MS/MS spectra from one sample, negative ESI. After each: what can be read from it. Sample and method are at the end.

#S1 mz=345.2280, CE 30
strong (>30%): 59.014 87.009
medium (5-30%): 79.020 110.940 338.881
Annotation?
Ion formula C18H33O6-; adduct and structure open. Confidence 0.97. Observed at 116 s.
Peaks:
- 59.014: C2H3O2-
- 87.009: C3H3O3-

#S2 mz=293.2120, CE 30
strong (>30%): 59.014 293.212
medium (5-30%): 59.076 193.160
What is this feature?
Ion formula C18H29O3-; adduct and structure open. Confidence 0.98. Observed at 114 s.
Peaks:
- 59.014: C2H3O2-
- 193.160: C13H21O- (C5H8O2 lost)
- 293.212: C18H29O3- (precursor)

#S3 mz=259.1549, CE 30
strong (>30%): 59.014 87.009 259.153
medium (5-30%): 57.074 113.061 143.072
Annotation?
Ion formula C13H23O5-; adduct and structure open. Confidence 0.99. Observed at 115 s.
Peaks:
- 59.014: C2H3O2-
- 87.009: C3H3O3- (C10H20O2 lost)
- 113.061: C6H9O2- (C7H14O3 lost)
- 143.072: C7H11O3- (C6H12O2 lost)
- 259.153: C13H23O5- (precursor)

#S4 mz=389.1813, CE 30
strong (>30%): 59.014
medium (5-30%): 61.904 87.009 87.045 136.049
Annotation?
Ion formula C18H29O9-; adduct and structure open. Confidence 0.91. Observed at 113 s.
Peaks:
- 59.014: C2H3O2-
- 87.009: C3H3O3-
- 87.045: C4H7O2-

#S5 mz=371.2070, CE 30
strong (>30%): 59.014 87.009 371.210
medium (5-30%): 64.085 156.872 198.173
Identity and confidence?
Ion formula C19H31O7-; adduct and structure open. Confidence 0.90. Observed at 115 s.
Peaks:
- 59.014: C2H3O2-
- 87.009: C3H3O3-
- 371.210: C19H31O7- (precursor)

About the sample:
Species: Caenorhabditis elegans
Instrument: Thermo Orbitrap ID-X Tribrid
Medium: NGM plates with OP50, 51 mM NaCl
Method: negative mode lipidomics, C18
Genotype: osm-8(dr170) mutant
Material: whole worms (day 1 adults)
Time: day 1 adult
This injection: sample source: C.Elegans tissue
Study: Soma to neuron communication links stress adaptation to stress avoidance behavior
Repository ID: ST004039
